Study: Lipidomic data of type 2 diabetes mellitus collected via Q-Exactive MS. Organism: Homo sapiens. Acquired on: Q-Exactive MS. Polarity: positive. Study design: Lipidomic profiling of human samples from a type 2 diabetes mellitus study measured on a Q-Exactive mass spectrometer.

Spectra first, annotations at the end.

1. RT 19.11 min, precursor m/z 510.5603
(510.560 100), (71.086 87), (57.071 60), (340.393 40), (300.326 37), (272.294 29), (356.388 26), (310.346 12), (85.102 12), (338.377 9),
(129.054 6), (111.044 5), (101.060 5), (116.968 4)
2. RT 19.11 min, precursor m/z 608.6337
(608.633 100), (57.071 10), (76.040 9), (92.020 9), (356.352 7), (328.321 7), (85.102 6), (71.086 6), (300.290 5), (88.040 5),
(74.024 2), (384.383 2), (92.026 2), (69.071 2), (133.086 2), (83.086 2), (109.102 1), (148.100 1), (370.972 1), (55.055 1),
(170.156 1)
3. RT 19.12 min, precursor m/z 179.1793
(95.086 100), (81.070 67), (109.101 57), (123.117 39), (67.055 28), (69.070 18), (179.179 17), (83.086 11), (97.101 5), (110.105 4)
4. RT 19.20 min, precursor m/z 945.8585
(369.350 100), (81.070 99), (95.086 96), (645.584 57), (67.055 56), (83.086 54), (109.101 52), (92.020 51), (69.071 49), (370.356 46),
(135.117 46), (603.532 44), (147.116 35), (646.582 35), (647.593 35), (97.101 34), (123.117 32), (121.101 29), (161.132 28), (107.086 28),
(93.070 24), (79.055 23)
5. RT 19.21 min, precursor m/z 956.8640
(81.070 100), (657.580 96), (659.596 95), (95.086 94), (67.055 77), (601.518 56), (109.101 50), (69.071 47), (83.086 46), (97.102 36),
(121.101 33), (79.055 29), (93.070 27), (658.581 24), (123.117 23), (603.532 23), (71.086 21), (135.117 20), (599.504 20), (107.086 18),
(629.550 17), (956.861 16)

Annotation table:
1 (510.5603): The ion is C34H72NO+. (p = 0.97).
Peak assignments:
- 57.071 = C4H9+
- 71.086 = C5H11+
- 85.102 = C6H13+
- 510.560 = C34H72NO+ precursor
2 (608.6337): The ion is C40H82NO2+. (p = 0.97).
Peak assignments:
- 55.055 = C4H7+
- 57.071 = C4H9+
- 69.071 = C5H9+
- 71.086 = C5H11+
- 74.024 = C2H4NO2+
- 76.040 = C2H6NO2+
- 83.086 = C6H11+
- 85.102 = C6H13+
- 88.040 = C3H6NO2+
- 109.102 = C8H13+
- 300.290 = C18H38NO2+
- 328.321 = C20H42NO2+
- 608.633 = C40H82NO2+ precursor
3 (179.1793): The ion is C13H23+. (p = 1.00).
Peak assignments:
- 67.055 = C5H7+
- 69.070 = C5H9+
- 81.070 = C6H9+
- 83.086 = C6H11+
- 95.086 = C7H11+
- 97.101 = C7H13+
- 109.101 = C8H13+
- 123.117 = C9H15+
- 179.179 = C13H23+ precursor
4 (945.8585): The ion is C59H113N2O6+. Another ion of the same compound would help confirm this. (p = 0.94).
Peak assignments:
- 67.055 = C5H7+
- 69.071 = C5H9+
- 79.055 = C6H7+
- 81.070 = C6H9+
- 83.086 = C6H11+
- 93.070 = C7H9+
- 95.086 = C7H11+
- 97.101 = C7H13+
- 107.086 = C8H11+
- 109.101 = C8H13+
- 121.101 = C9H13+
- 123.117 = C9H15+
- 135.117 = C10H15+
- 147.116 = C11H15+
- 161.132 = C12H17+
- 369.350 = C22H45N2O2+
- 603.532 = C34H71N2O6+
- 645.584 = C42H77O4+
- 647.593 = C37H79N2O6+
5 (956.8640): The ion is C61H114NO6+. Class: Glycerolipids.
Peak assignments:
- 67.055 = C5H7+
- 69.071 = C5H9+
- 71.086 = C5H11+
- 79.055 = C6H7+
- 81.070 = C6H9+
- 83.086 = C6H11+
- 93.070 = C7H9+
- 95.086 = C7H11+
- 97.102 = C7H13+
- 107.086 = C8H11+
- 109.101 = C8H13+
- 121.101 = C9H13+
- 123.117 = C9H15+
- 135.117 = C10H15+
- 599.504 = C39H67O4+
- 601.518 = C39H69O4+
- 629.550 = C41H73O4+
- 956.861 = C61H114NO6+ precursor
